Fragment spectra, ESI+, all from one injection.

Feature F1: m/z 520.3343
87.044 10 C4H7O2+
89.060 100 C4H9O2+ (*CCOCCO)
90.063 4
131.071 2 C6H11O3+
133.086 58 C6H13O3+ (*CCOCCOCCO)
134.089 4
177.112 13 C8H17O4+ (*CCOCCOCCOCCO)
Which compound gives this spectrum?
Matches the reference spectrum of undecaethylene glycol. Formula C22H46O12, ion [M+NH4]+, structure OCCOCCOCCOCCOCCOCCOCCOCCOCCOCCOCCO. Regioisomers cannot be ruled out by MS2. Retention 2.7 min.

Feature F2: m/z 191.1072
105.070 26 C8H9+ (loss of C4H6O2)
119.086 19 C9H11+ (loss of C3H4O2)
128.019 36
131.086 52 C10H11+ (loss of C2H4O2)
133.065 16 C9H9O+ (loss of C3H6O)
133.101 100 C10H13+ (loss of C2H2O2)
135.117 21 C10H15+ (loss of C2O2)
145.101 25 C11H13+ (loss of CH2O2)
146.060 45
147.117 26 C11H15+ (loss of CO2)
150.091 15
163.112 43 C11H15O+ (loss of CO)
173.133 24
191.108 22 C12H15O2+ (precursor)
What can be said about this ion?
Composition C12H15O2+; not identified further. Retention 2.6 min.

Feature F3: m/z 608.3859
73.065 2 C4H9O+
87.044 13 C4H7O2+
89.060 100 C4H9O2+
90.063 4
131.071 3
133.086 53 C6H13O3+
134.089 4
177.112 10 C8H17O4+
Annotation?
C26H54O14, [M+NH4]+: HO-PEG13-OH or an isomer (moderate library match). OCCOCCOCCOCCOCCOCCOCCOCCOCCOCCOCCOCCOCCO. Retention 2.8 min.

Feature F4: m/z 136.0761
67.055 6 C5H7+ (loss of C3H3NO)
73.065 2
79.054 4 C6H7+ (loss of C2H3NO)
81.070 12 C6H9+ (loss of C2HNO)
91.054 19 C7H7+ (loss of CH3NO)
93.070 11 C7H9+ (loss of HNCO)
95.049 5 C6H7O+ (loss of C2H3N)
95.086 7
107.086 5
108.081 6 C7H10N+ (loss of CO)
109.101 5
119.086 6
126.055 5
136.076 100 C8H10NO+ (precursor)
Which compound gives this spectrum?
Composition C8H10NO+; not identified further. Retention 2.9 min.

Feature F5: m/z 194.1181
55.055 8 C4H7+
81.070 8 C6H9+
89.060 22
93.070 12 C7H9+
97.101 12 C7H13+ (loss of C4H3NO2)
98.060 13 C5H8NO+ (loss of C6H8O)
107.086 8 C8H11+ (loss of C3H5NO2)
121.101 8 C9H13+ (loss of C2H3NO2)
124.112 9 C8H14N+ (loss of C3H2O2)
135.044 23 C8H7O2+ (loss of C3H9N)
138.128 20 C9H16N+ (loss of C2O2)
152.107 9 C9H14NO+ (loss of C2H2O)
166.123 31 C10H16NO+ (loss of CO)
194.118 100 C11H16NO2+ (precursor)
Best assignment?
Composition C11H16NO2+; not identified further. Possibly formed in the source. Retention 2.8 min.

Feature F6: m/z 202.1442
57.070 5 C4H9+
71.086 12 C5H11+
86.060 100 C4H8NO+
87.044 6 C4H7O2+
95.086 7 C7H11+
99.081 8 C6H11O+
104.071 15 C4H10NO2+ (loss of C6H10O)
119.086 14 C9H11+ (loss of CH9NO3)
121.101 8 C9H13+ (loss of CH7NO3)
123.081 6 C8H11O+ (loss of C2H9NO2)
137.097 11 C9H13O+ (loss of CH7NO2)
149.096 5 C10H13O+ (loss of 2 H2O + NH3)
167.107 8 C10H15O2+ (loss of H2O + NH3)
184.134 13 C10H18NO2+ (loss of H2O)
Annotation?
Likely formula C10H19NO3 ([M+H]+, ion C10H20NO3+). Retention 3.0 min.

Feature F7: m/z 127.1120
67.055 27 C5H7+ (loss of C3H8O)
69.070 43 C5H9+ (loss of C3H6O)
70.074 2
71.049 9 C4H7O+ (loss of C4H8)
81.070 8 C6H9+ (loss of C2H6O)
82.065 6
83.049 4
84.960 5
100.024 4
105.003 3
108.044 4
109.101 100 C8H13+ (loss of H2O)
110.105 8
127.112 4 C8H15O+ (precursor)
What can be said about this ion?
Composition C8H15O+; not identified further. Retention 2.9 min.
Possible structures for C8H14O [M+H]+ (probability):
sulcatone, CC(=O)CCC=C(C)C, p=0.17
5-Octen-2-one, CCC=CCCC(C)=O, p=0.05
5-Methyl-5-hepten-2-one, CC=C(C)CCC(C)=O, p=0.05
something else, p=0.73

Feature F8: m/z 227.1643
71.049 12 C4H7O+
99.080 10 C6H11O+
107.086 8 C8H11+
109.101 100 C8H13+
110.105 8
123.081 23 C8H11O+
127.112 34 C8H15O+
133.101 9 C10H13+ (loss of C3H10O3)
149.133 11 C11H17+ (loss of C2H6O3)
150.091 9
151.112 27 C10H15O+ (loss of C3H8O2)
173.133 8 C13H17+ (loss of 3 H2O)
191.143 9 C13H19O+ (loss of 2 H2O)
209.154 18 C13H21O2+ (loss of H2O)
What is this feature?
Composition C13H23O3+; not identified further. Retention 2.8 min.

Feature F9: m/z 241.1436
59.050 31 C3H7O+
71.049 13 C4H7O+
81.070 3
83.049 4
99.044 100 C5H7O2+
100.047 5
107.086 35 C8H11+
109.065 4
123.081 4
125.096 47 C8H13O+
126.099 5
143.107 8 C8H15O2+ (loss of C5H6O2)
165.091 4
179.107 4
What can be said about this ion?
Composition C13H21O4+; not identified further. Retention 2.7 min.

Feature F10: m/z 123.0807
55.018 4 C3H3O+ (loss of C5H8)
67.055 37 C5H7+ (loss of C3H4O)
79.054 80 C6H7+ (loss of C2H4O)
80.050 5
80.058 4
81.070 31 C6H9+ (loss of C2H2O)
93.070 7 C7H9+ (loss of CH2O)
95.049 8 C6H7O+ (loss of C2H4)
95.086 68 C7H11+ (loss of CO)
96.045 9
96.089 4
105.070 24 C8H9+ (loss of H2O)
112.040 4
123.081 100 C8H11O+ (precursor)
Identity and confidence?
Composition C8H11O+; not identified further. Retention 2.5 min.

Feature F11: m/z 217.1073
55.055 8 C4H7+
83.049 14 C5H7O+
89.060 14 C4H9O2+
101.060 15 C5H9O2+
111.044 65 C6H7O2+
119.086 9 C9H11+ (loss of CH6O5)
129.055 16 C6H9O3+ (loss of C4H8O2)
137.096 15 C9H13O+ (loss of CH4O4)
155.070 100 C8H11O3+ (loss of C2H6O2)
173.081 85 C8H13O4+ (loss of C2H4O)
183.102 11
199.097 11 C10H15O4+ (loss of H2O)
201.113 13
217.107 65 C10H17O5+ (precursor)
Identity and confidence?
Composition C10H17O5+; not identified further. Retention 2.7 min.

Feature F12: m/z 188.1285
95.086 8 C7H11+ (loss of C2H7NO3)
97.101 8 C7H13+ (loss of C2H5NO3)
107.086 11 C8H11+ (loss of CH7NO3)
110.060 8 C6H8NO+ (loss of C3H10O2)
110.097 41 C7H12N+ (loss of C2H6O3)
125.096 12 C8H13O+ (loss of CH5NO2)
135.081 8 C9H11O+ (loss of 2 H2O + NH3)
138.092 100 C8H12NO+ (loss of CH6O2)
139.095 10
140.107 14 C8H14NO+ (loss of CH4O2)
153.091 7 C9H13O2+ (loss of H2O + NH3)
156.102 39 C8H14NO2+ (loss of CH4O)
170.118 82 C9H16NO2+ (loss of H2O)
171.121 9
Annotation?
Likely formula C9H17NO3 ([M+H]+, ion C9H18NO3+). Retention 2.5 min.

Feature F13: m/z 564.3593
87.044 11 C4H7O2+
89.060 100 C4H9O2+
90.063 4
131.071 4 C6H11O3+
133.086 54 C6H13O3+
134.090 4
177.112 12 C8H17O4+
221.138 2 C10H21O5+
Identity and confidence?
Formula C24H50O13, ion [M+NH4]+. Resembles dodecaethylene glycol (O(CCOCCO)CCOCCOCCOCCOCCOCCOCCOCCOCCOCCO) but not peak for peak; possibly an isomer. Retention 2.8 min.

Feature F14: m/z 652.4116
73.065 2 C4H9O+
86.097 2
87.044 17 C4H7O2+
89.060 100 C4H9O2+
90.063 5
131.071 5 C6H11O3+
133.086 48 C6H13O3+
134.090 2
177.112 9 C8H17O4+
180.102 4
Identity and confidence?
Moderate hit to HO-PEG14-OH, OCCOCCOCCOCCOCCOCCOCCOCCOCCOCCOCCOCCOCCOCCO; C28H58O15 as [M+NH4]+. The formula is firmer than the structure. Retention 2.9 min.

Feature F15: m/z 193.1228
91.054 7 C7H7+
105.070 13 C8H9+ (loss of C4H8O2)
107.086 17 C8H11+ (loss of C4H6O2)
119.086 5 C9H11+ (loss of C3H6O2)
131.086 8 C10H11+ (loss of C2H6O2)
133.101 100 C10H13+ (loss of C2H4O2)
134.105 10
135.044 8 C8H7O2+ (loss of C4H10)
147.117 53 C11H15+ (loss of CH2O2)
148.120 7
151.112 5 C10H15O+ (loss of C2H2O)
165.128 9 C11H17O+ (loss of CO)
175.112 14 C12H15O+ (loss of H2O)
193.123 28 C12H17O2+ (precursor)
Which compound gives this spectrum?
Composition C12H17O2+; not identified further. Retention 2.6 min.

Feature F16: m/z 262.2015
71.049 10 C4H7O+
99.044 9 C5H7O2+
99.080 11 C6H11O+
109.101 88 C8H13+
123.081 19 C8H11O+
127.112 79 C8H15O+
151.112 31 C10H15O+
169.122 11 C10H17O2+ (loss of C3H11NO2)
173.133 9 C13H17+ (loss of H11NO4)
191.143 19 C13H19O+ (loss of H9NO3)
209.154 66 C13H21O2+ (loss of 2 H2O + NH3)
210.157 10
227.164 100 C13H23O3+ (loss of H2O + NH3)
228.168 16
Annotation?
Likely formula C13H24O4 ([M+NH4]+, ion C13H28NO4+). Retention 2.8 min.
Possible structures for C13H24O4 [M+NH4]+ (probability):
CC(=O)CCC(O)C1(C)CCC(C(C)(C)O)O1, p=0.11
something else, p=0.89

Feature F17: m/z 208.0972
71.049 6 C4H7O+
73.065 11 C4H9O+
84.960 18
93.070 7 C7H9+
99.080 11 C6H11O+
120.081 12 C8H10N+ (loss of C3H4O3)
121.101 8 C9H13+ (loss of C2HNO3)
123.081 16 C8H11O+ (loss of C3H3NO2)
131.086 7 C10H11+ (loss of CH3NO3)
133.101 6 C10H13+ (loss of CHNO3)
148.076 100 C9H10NO+ (loss of C2H4O2)
149.079 9
149.096 11 C10H13O+ (loss of CHNO2)
151.112 17
What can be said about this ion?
Likely formula C11H13NO3 ([M+H]+, ion C11H14NO3+). Retention 2.8 min.

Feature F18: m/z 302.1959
83.049 21 C5H7O+
99.044 37 C5H7O2+
101.060 18 C5H9O2+
109.065 13 C7H9O+
127.076 100 C7H11O2+
149.096 11 C10H13O+
167.107 19 C10H15O2+
171.117 11 C13H15+
180.102 10
189.128 13 C13H17O+
191.107 10 C12H15O2+
231.138 17 C15H19O2+ (loss of H9NO3)
249.149 18 C15H21O3+ (loss of 2 H2O + NH3)
267.159 22 C15H23O4+ (loss of H2O + NH3)
Annotation?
Likely formula C15H24O5 ([M+NH4]+, ion C15H28NO5+). Retention 2.8 min.
Possible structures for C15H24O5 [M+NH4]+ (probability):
14-hydroxypentadecane-2,5,8,11-tetrone, CC(=O)CCC(=O)CCC(=O)CCC(=O)CCC(C)O, p=0.15
something else, p=0.85

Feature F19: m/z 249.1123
59.050 3 C3H7O+
129.070 9 C10H9+
131.086 12 C10H11+
143.086 3 C11H11+
157.065 6 C11H9O+ (loss of C3H8O3)
159.081 24 C11H11O+ (loss of C3H6O3)
161.096 7 C11H13O+ (loss of C3H4O3)
171.081 4 C12H11O+ (loss of C2H6O3)
187.076 20 C12H11O2+ (loss of C2H6O2)
189.091 10 C12H13O2+ (loss of C2H4O2)
204.078 10 C12H12O3+•
221.117 3 C13H17O3+ (loss of CO)
231.102 7 C14H15O3+ (loss of H2O)
249.112 100 C14H17O4+ (precursor)
Annotation?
Composition C14H17O4+; not identified further. Retention 2.8 min.

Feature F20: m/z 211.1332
55.055 43 C4H7+
83.086 43 C6H11+
85.065 52 C5H9O+
95.086 69 C7H11+
99.044 89 C5H7O2+
113.060 53 C6H9O2+ (loss of C6H10O)
125.060 88 C7H9O2+ (loss of C5H10O)
126.092 46
133.101 81 C10H13+ (loss of C2H6O3)
147.117 54 C11H15+ (loss of CH2O2 + H2O)
151.112 47 C10H15O+ (loss of C2H4O2)
175.112 53 C12H15O+ (loss of 2 H2O)
193.123 100 C12H17O2+ (loss of H2O)
194.118 68
Identity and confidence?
Composition C12H19O3+; not identified further. Retention 2.7 min.

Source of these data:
Source: Homo sapiens
MS platform: Q Exactive
Study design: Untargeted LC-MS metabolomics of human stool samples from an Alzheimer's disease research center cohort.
Material: stool
Data set: U19 Stanford ADRC Samples
Tags: metabolomics, stool samples
